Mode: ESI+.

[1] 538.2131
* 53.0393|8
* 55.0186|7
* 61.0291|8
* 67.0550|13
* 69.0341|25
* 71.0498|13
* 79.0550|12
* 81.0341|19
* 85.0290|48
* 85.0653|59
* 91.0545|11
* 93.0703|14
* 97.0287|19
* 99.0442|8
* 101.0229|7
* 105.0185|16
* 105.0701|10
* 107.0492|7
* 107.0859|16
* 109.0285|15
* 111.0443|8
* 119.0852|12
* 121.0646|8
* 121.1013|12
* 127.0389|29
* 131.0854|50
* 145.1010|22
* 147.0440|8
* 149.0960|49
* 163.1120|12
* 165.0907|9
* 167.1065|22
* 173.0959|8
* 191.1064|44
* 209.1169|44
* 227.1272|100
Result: Likely formula C22H32O14 ([M+NH4]+, ion C22H36NO14+). CE 27.5.
Annotated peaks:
227.1272 C12H19O4+
209.1169 C12H17O3+
191.1064 C12H15O2+
173.0959 C12H13O+
167.1065 C10H15O2+
165.0907 C10H13O2+
163.1120 C11H15O+
149.0960 C10H13O+
147.0440 C9H7O2+
145.1010 C11H13+
131.0854 C10H11+
127.0389 C6H7O3+
121.1013 C9H13+
121.0646 C8H9O+
119.0852 C9H11+
111.0443 C6H7O2+
109.0285 C6H5O2+
107.0859 C8H11+
107.0492 C7H7O+
105.0701 C8H9+
105.0185 C3H5O4+
101.0229 C4H5O3+
99.0442 C5H7O2+
97.0287 C5H5O2+
93.0703 C7H9+
91.0545 C7H7+
85.0653 C5H9O+
85.0290 C4H5O2+
81.0341 C5H5O+
79.0550 C6H7+
71.0498 C4H7O+
69.0341 C4H5O+
67.0550 C5H7+
61.0291 C2H5O2+
55.0186 C3H3O+
53.0393 C4H5+

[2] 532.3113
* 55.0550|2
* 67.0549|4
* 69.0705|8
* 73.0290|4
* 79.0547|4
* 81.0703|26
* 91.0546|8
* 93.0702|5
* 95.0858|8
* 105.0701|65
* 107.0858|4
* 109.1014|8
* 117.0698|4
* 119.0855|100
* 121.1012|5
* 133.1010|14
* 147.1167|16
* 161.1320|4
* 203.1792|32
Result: Likely formula C26H42O10 ([M+NH4]+, ion C26H46NO10+). Class: Prenol lipids. CE 27.5.
Annotated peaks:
203.1792 C15H23+
147.1167 C11H15+
133.1010 C10H13+
121.1012 C9H13+
119.0855 C9H11+
109.1014 C8H13+
107.0858 C8H11+
105.0701 C8H9+
95.0858 C7H11+
93.0702 C7H9+
91.0546 C7H7+
81.0703 C6H9+
73.0290 C3H5O2+
69.0705 C5H9+
67.0549 C5H7+

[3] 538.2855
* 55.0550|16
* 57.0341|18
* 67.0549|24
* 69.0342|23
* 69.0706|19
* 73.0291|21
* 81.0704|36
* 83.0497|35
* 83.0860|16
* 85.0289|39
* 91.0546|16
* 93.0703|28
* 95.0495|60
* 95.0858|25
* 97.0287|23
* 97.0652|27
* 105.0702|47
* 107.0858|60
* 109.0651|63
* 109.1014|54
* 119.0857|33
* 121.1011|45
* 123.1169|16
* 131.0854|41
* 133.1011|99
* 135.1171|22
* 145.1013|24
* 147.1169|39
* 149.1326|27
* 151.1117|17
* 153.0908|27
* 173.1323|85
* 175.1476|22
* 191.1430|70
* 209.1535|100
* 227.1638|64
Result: Likely formula C24H40O12 ([M+NH4]+, ion C24H44NO12+). CE 27.5.
Annotated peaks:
227.1638 C13H23O3+
209.1535 C13H21O2+
191.1430 C13H19O+
175.1476 C13H19+
173.1323 C13H17+
153.0908 C9H13O2+
151.1117 C10H15O+
149.1326 C11H17+
147.1169 C11H15+
145.1013 C11H13+
135.1171 C10H15+
133.1011 C10H13+
131.0854 C10H11+
123.1169 C9H15+
121.1011 C9H13+
119.0857 C9H11+
109.1014 C8H13+
109.0651 C7H9O+
107.0858 C8H11+
105.0702 C8H9+
97.0652 C6H9O+
97.0287 C5H5O2+
95.0858 C7H11+
95.0495 C6H7O+
93.0703 C7H9+
91.0546 C7H7+
85.0289 C4H5O2+
83.0860 C6H11+
83.0497 C5H7O+
81.0704 C6H9+
73.0291 C3H5O2+
69.0706 C5H9+
69.0342 C4H5O+
67.0549 C5H7+
57.0341 C3H5O+
55.0550 C4H7+

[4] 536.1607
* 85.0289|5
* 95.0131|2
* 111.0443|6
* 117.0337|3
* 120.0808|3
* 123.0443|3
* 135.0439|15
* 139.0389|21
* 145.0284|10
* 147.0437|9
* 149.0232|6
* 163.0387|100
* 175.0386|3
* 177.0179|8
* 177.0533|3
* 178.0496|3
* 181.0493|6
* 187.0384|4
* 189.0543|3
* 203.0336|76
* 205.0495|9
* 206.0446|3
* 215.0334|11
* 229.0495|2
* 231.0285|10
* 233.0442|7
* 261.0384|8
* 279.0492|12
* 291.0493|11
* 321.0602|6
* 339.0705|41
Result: The ion is C21H30NO15+. CE 27.5.
Annotated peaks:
339.0705 C15H15O9+
291.0493 C14H11O7+
279.0492 C13H11O7+
261.0384 C13H9O6+
233.0442 C12H9O5+
231.0285 C12H7O5+
215.0334 C12H7O4+
205.0495 C11H9O4+
203.0336 C11H7O4+
181.0493 C9H9O4+
177.0179 C9H5O4+
163.0387 C9H7O3+
149.0232 C8H5O3+
147.0437 C9H7O2+
145.0284 C9H5O2+
139.0389 C7H7O3+
135.0439 C8H7O2+
111.0443 C6H7O2+
85.0289 C4H5O2+

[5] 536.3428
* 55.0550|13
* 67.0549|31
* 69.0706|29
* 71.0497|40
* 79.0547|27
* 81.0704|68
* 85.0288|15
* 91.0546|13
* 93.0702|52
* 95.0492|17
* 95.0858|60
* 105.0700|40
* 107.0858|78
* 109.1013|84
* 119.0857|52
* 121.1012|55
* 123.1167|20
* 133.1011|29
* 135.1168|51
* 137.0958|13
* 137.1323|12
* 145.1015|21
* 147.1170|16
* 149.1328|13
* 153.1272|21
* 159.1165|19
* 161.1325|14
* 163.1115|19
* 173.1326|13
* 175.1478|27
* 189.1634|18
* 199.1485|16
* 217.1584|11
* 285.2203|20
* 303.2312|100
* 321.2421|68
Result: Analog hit: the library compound | C=C1C(OC2OC(CO)C(O)C(O)C2O)CC2C(C)(C)C(O)CCC2(C)C1CCC(C)=CCO | [M+NH4]+ | delta +34.0055 | +H2O2. That gives C26H46O10 ([M+NH4]+). Treat the relationship as a lead only. CE 27.5.
Annotated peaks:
199.1485 C15H19+
189.1634 C14H21+
175.1478 C13H19+
173.1326 C13H17+
161.1325 C12H17+
159.1165 C12H15+
149.1328 C11H17+
147.1170 C11H15+
145.1015 C11H13+
137.1323 C10H17+
135.1168 C10H15+
133.1011 C10H13+
123.1167 C9H15+
121.1012 C9H13+
119.0857 C9H11+
109.1013 C8H13+
107.0858 C8H11+
105.0700 C8H9+
95.0858 C7H11+
93.0702 C7H9+
85.0288 C4H5O2+
81.0704 C6H9+
79.0547 C6H7+
69.0706 C5H9+
67.0549 C5H7+
55.0550 C4H7+

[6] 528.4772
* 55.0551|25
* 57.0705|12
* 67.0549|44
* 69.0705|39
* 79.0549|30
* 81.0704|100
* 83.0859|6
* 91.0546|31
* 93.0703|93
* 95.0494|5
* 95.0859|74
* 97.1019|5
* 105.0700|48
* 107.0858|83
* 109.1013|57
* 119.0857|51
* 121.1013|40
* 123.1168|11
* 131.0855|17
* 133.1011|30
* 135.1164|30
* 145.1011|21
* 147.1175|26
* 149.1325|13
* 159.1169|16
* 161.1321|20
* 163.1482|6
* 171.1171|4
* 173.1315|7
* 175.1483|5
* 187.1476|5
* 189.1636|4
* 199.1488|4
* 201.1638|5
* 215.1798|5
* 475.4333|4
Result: Formula only (level 4): C35H58O2, [M+NH4]+. CE 27.5.
Annotated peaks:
215.1798 C16H23+
201.1638 C15H21+
187.1476 C14H19+
175.1483 C13H19+
163.1482 C12H19+
161.1321 C12H17+
159.1169 C12H15+
149.1325 C11H17+
147.1175 C11H15+
145.1011 C11H13+
135.1164 C10H15+
133.1011 C10H13+
131.0855 C10H11+
123.1168 C9H15+
121.1013 C9H13+
119.0857 C9H11+
109.1013 C8H13+
107.0858 C8H11+
105.0700 C8H9+
97.1019 C7H13+
95.0859 C7H11+
95.0494 C6H7O+
93.0703 C7H9+
91.0546 C7H7+
83.0859 C6H11+
81.0704 C6H9+
79.0549 C6H7+
69.0705 C5H9+
67.0549 C5H7+
57.0705 C4H9+
55.0551 C4H7+

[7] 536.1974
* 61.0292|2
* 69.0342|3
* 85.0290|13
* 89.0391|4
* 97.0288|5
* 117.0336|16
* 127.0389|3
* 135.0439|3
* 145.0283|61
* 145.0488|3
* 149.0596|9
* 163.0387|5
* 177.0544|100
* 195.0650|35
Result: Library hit: Arillatose B; C22H30O14; [M+NH4]+; COc1cc(C=CC(=O)OCC2OC(OC3(CO)OC(CO)C(O)C3O)C(O)C(O)C2O)ccc1O. Isomers are not excluded. CE 27.5.
Annotated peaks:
177.0544 C10H9O3+
163.0387 C9H7O3+
149.0596 C9H9O2+
145.0283 C9H5O2+
135.0439 C8H7O2+
127.0389 C6H7O3+
117.0336 C8H5O+
97.0288 C5H5O2+
89.0391 C7H5+
85.0290 C4H5O2+
69.0342 C4H5O+

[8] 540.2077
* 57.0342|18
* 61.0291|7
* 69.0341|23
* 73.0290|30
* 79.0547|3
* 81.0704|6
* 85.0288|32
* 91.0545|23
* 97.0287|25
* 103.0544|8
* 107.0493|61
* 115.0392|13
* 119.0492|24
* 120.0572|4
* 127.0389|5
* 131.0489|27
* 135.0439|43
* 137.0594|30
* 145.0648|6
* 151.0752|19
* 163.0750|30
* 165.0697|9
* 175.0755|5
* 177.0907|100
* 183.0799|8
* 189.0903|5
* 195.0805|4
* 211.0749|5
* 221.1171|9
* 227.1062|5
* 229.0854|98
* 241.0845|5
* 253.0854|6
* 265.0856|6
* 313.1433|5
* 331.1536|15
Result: Likely formula C25H30O12 ([M+NH4]+, ion C25H34NO12+). Class: Stilbenes. CE 27.5.
Annotated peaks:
331.1536 C19H23O5+
313.1433 C19H21O4+
265.0856 C17H13O3+
253.0854 C16H13O3+
229.0854 C14H13O3+
227.1062 C15H15O2+
221.1171 C13H17O3+
211.0749 C14H11O2+
195.0805 C14H11O+
189.0903 C12H13O2+
183.0799 C13H11O+
177.0907 C11H13O2+
175.0755 C11H11O2+
165.0697 C13H9+
163.0750 C10H11O2+
151.0752 C9H11O2+
145.0648 C10H9O+
137.0594 C8H9O2+
135.0439 C8H7O2+
131.0489 C9H7O+
127.0389 C6H7O3+
119.0492 C8H7O+
115.0392 C5H7O3+
107.0493 C7H7O+
103.0544 C8H7+
97.0287 C5H5O2+
91.0545 C7H7+
85.0288 C4H5O2+
81.0704 C6H9+
73.0290 C3H5O2+
69.0341 C4H5O+
61.0291 C2H5O2+
57.0342 C3H5O+

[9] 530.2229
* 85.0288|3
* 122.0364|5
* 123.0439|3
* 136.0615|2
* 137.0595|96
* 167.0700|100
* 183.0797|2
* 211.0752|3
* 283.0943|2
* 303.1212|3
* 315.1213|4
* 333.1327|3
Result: Likely formula C24H32O12 ([M+NH4]+, ion C24H36NO12+). CE 27.5.
Annotated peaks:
167.0700 C9H11O3+
137.0595 C8H9O2+

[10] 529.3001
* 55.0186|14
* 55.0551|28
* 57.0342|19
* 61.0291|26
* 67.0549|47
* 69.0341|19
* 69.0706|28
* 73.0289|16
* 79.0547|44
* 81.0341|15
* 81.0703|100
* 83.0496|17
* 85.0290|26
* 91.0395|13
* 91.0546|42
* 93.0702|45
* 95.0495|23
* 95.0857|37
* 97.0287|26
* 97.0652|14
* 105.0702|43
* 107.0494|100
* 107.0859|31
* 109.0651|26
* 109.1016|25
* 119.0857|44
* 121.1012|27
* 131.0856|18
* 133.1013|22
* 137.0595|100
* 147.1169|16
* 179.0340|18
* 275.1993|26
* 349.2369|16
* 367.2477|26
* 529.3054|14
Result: The ion is C27H45O10+. CE 27.5.
Annotated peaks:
529.3054 precursor
367.2477 C21H35O5+
349.2369 C21H33O4+
179.0340 C9H7O4+
147.1169 C11H15+
137.0595 C8H9O2+
133.1013 C10H13+
131.0856 C10H11+
121.1012 C9H13+
119.0857 C9H11+
109.1016 C8H13+
109.0651 C7H9O+
107.0859 C8H11+
107.0494 C7H7O+
105.0702 C8H9+
97.0652 C6H9O+
97.0287 C5H5O2+
95.0857 C7H11+
95.0495 C6H7O+
93.0702 C7H9+
91.0546 C7H7+
91.0395 C3H7O3+
85.0290 C4H5O2+
83.0496 C5H7O+
81.0703 C6H9+
81.0341 C5H5O+
79.0547 C6H7+
73.0289 C3H5O2+
69.0706 C5H9+
69.0341 C4H5O+
67.0549 C5H7+
61.0291 C2H5O2+
57.0342 C3H5O+
55.0551 C4H7+
55.0186 C3H3O+
Structure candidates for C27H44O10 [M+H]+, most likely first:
CCC=CCC1C(=O)C=CC1CCCCCCCC(=O)OCC(O)COC1OC(CO)C(O)C(O)C1O, p=0.11
something else, p=0.89

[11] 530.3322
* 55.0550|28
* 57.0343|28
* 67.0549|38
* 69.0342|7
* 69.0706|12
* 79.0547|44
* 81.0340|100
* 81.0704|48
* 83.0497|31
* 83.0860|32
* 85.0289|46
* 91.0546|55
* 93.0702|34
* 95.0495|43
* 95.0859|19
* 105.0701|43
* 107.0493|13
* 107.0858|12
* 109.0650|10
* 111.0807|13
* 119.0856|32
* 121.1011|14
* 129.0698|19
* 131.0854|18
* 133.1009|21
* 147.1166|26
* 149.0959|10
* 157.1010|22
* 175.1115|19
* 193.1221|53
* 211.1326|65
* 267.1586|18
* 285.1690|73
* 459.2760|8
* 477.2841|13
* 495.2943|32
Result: Likely formula C27H44O9 ([M+NH4]+, ion C27H48NO9+). CE 27.5.
Annotated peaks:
495.2943 C27H43O8+ (loss of H2O + NH3)
477.2841 C27H41O7+ (loss of 2 H2O + NH3)
459.2760 C27H39O6+ (loss of H9NO3)
285.1690 C15H25O5+
267.1586 C15H23O4+
211.1326 C12H19O3+
193.1221 C12H17O2+
175.1115 C12H15O+
157.1010 C12H13+
149.0959 C10H13O+
147.1166 C11H15+
133.1009 C10H13+
131.0854 C10H11+
129.0698 C10H9+
121.1011 C9H13+
119.0856 C9H11+
111.0807 C7H11O+
109.0650 C7H9O+
107.0858 C8H11+
107.0493 C7H7O+
105.0701 C8H9+
95.0859 C7H11+
95.0495 C6H7O+
93.0702 C7H9+
91.0546 C7H7+
85.0289 C4H5O2+
83.0860 C6H11+
83.0497 C5H7O+
81.0704 C6H9+
81.0340 C5H5O+
79.0547 C6H7+
69.0706 C5H9+
69.0342 C4H5O+
67.0549 C5H7+
57.0343 C3H5O+
55.0550 C4H7+

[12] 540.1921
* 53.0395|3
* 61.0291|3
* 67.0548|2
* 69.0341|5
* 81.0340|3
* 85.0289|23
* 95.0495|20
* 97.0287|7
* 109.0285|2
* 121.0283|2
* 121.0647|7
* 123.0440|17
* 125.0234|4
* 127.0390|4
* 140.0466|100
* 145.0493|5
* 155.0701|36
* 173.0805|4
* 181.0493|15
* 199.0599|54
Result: The ion is C21H34NO15+. Class: Tannins. CE 27.5.
Annotated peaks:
199.0599 C9H11O5+
181.0493 C9H9O4+
173.0805 C8H13O4+
155.0701 C8H11O3+
145.0493 C6H9O4+
140.0466 C7H8O3+•
127.0390 C6H7O3+
123.0440 C7H7O2+
121.0647 C8H9O+
97.0287 C5H5O2+
95.0495 C6H7O+
85.0289 C4H5O2+
69.0341 C4H5O+

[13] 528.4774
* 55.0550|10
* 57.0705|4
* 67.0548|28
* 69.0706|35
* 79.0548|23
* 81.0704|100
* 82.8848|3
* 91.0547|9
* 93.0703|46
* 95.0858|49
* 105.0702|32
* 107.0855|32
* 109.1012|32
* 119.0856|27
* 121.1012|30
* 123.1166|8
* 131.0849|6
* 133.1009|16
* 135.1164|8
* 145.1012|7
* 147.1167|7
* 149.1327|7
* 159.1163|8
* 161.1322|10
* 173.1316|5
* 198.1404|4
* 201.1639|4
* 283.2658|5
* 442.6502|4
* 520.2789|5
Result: Best formula C35H58O2 as [M+NH4]+; not identified further. CE 27.5.
Annotated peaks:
201.1639 C15H21+
161.1322 C12H17+
159.1163 C12H15+
149.1327 C11H17+
147.1167 C11H15+
145.1012 C11H13+
135.1164 C10H15+
133.1009 C10H13+
131.0849 C10H11+
123.1166 C9H15+
121.1012 C9H13+
119.0856 C9H11+
109.1012 C8H13+
107.0855 C8H11+
105.0702 C8H9+
95.0858 C7H11+
93.0703 C7H9+
91.0547 C7H7+
81.0704 C6H9+
79.0548 C6H7+
69.0706 C5H9+
67.0548 C5H7+
57.0705 C4H9+
55.0550 C4H7+

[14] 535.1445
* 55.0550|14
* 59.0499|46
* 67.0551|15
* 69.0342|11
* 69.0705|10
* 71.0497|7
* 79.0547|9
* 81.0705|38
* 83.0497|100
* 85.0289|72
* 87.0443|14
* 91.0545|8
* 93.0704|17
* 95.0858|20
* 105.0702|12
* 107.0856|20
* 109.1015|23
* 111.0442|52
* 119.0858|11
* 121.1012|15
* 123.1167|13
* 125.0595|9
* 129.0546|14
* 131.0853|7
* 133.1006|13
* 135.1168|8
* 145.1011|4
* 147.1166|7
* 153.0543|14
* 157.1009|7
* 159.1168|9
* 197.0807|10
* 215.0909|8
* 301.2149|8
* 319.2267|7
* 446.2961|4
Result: Ion formula probably C25H27O13+. CE 27.5.
Annotated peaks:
215.0909 C10H15O5+
197.0807 C10H13O4+
159.1168 C12H15+
157.1009 C12H13+
153.0543 C8H9O3+
147.1166 C11H15+
145.1011 C11H13+
135.1168 C10H15+
133.1006 C10H13+
131.0853 C10H11+
129.0546 C6H9O3+
125.0595 C7H9O2+
123.1167 C9H15+
121.1012 C9H13+
119.0858 C9H11+
111.0442 C6H7O2+
109.1015 C8H13+
107.0856 C8H11+
105.0702 C8H9+
95.0858 C7H11+
93.0704 C7H9+
91.0545 C7H7+
87.0443 C4H7O2+
85.0289 C4H5O2+
83.0497 C5H7O+
81.0705 C6H9+
79.0547 C6H7+
71.0497 C4H7O+
69.0705 C5H9+
69.0342 C4H5O+
67.0551 C5H7+
59.0499 C3H7O+
55.0550 C4H7+

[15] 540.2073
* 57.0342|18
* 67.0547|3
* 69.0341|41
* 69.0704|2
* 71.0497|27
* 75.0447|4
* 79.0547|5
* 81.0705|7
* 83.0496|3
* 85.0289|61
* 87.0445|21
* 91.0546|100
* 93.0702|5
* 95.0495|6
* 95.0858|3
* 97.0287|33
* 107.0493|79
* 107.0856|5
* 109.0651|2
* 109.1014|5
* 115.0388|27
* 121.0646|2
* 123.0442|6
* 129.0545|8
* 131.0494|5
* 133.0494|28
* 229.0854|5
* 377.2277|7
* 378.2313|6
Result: Likely formula C25H30O12 ([M+NH4]+, ion C25H34NO12+). CE 27.5.
Annotated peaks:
229.0854 C14H13O3+
133.0494 C5H9O4+
131.0494 C9H7O+
129.0545 C6H9O3+
123.0442 C7H7O2+
115.0388 C5H7O3+
109.1014 C8H13+
107.0856 C8H11+
107.0493 C7H7O+
97.0287 C5H5O2+
95.0495 C6H7O+
93.0702 C7H9+
91.0546 C7H7+
87.0445 C4H7O2+
85.0289 C4H5O2+
81.0705 C6H9+
79.0547 C6H7+
75.0447 C3H7O2+
71.0497 C4H7O+
69.0341 C4H5O+
57.0342 C3H5O+

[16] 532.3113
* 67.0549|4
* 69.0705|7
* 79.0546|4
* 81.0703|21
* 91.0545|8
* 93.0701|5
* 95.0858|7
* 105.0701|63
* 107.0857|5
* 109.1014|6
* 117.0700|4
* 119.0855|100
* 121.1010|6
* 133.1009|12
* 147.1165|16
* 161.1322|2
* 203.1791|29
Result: Likely formula C26H42O10 ([M+NH4]+, ion C26H46NO10+). Class: Prenol lipids. CE 27.5.
Annotated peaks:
203.1791 C15H23+
147.1165 C11H15+
133.1009 C10H13+
121.1010 C9H13+
119.0855 C9H11+
109.1014 C8H13+
107.0857 C8H11+
105.0701 C8H9+
95.0858 C7H11+
93.0701 C7H9+
91.0545 C7H7+
81.0703 C6H9+
79.0546 C6H7+
69.0705 C5H9+

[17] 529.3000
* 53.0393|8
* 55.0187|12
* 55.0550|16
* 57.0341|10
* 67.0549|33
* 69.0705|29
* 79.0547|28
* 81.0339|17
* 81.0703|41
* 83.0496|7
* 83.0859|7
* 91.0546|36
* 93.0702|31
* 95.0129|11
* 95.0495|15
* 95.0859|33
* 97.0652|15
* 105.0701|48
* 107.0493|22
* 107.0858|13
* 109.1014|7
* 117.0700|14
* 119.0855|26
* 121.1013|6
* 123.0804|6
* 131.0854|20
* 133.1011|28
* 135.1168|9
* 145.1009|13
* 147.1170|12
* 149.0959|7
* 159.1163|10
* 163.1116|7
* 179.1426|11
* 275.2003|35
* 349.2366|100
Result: The ion is C27H45O10+. CE 27.5.
Annotated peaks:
349.2366 C21H33O4+
275.2003 C18H27O2+
179.1426 C12H19O+
163.1116 C11H15O+
159.1163 C12H15+
149.0959 C10H13O+
147.1170 C11H15+
145.1009 C11H13+
135.1168 C10H15+
133.1011 C10H13+
131.0854 C10H11+
123.0804 C8H11O+
121.1013 C9H13+
119.0855 C9H11+
117.0700 C9H9+
109.1014 C8H13+
107.0858 C8H11+
107.0493 C7H7O+
105.0701 C8H9+
97.0652 C6H9O+
95.0859 C7H11+
95.0495 C6H7O+
95.0129 C5H3O2+
93.0702 C7H9+
91.0546 C7H7+
83.0859 C6H11+
83.0496 C5H7O+
81.0703 C6H9+
81.0339 C5H5O+
79.0547 C6H7+
69.0705 C5H9+
67.0549 C5H7+
57.0341 C3H5O+
55.0550 C4H7+
55.0187 C3H3O+
53.0393 C4H5+
Structure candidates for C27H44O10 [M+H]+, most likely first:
CCC=CCC1C(=O)C=CC1CCCCCCCC(=O)OCC(O)COC1OC(CO)C(O)C(O)C1O, p=0.11
something else, p=0.89

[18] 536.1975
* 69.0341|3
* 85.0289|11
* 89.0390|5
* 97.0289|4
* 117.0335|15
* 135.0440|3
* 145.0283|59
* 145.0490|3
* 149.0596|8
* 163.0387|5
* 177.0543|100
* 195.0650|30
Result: C22H30O14, seen as [M+NH4]+. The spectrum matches Arillatose B, O(CC1OC(OC2(CO)OC(CO)C(O)C2O)C(O)C(O)C1O)C(=O)C=Cc1ccc(O)c(OC)c1 (MSI level 2). A positional isomer or stereoisomer could give the same spectrum. Class: Phenylpropanoids and polyketides / Cinnamic acids and derivatives. CE 27.5.
Annotated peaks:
177.0543 C10H9O3+
163.0387 C9H7O3+
149.0596 C9H9O2+
145.0490 C6H9O4+
145.0283 C9H5O2+
135.0440 C8H7O2+
117.0335 C8H5O+
97.0289 C5H5O2+
89.0390 C7H5+
85.0289 C4H5O2+
69.0341 C4H5O+

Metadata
Source given for the study: Cercis glabra
Acquired on: Q Exactive
Data set: Reference metabolome of Cercis glabra, several tissues, redundant spectra removed
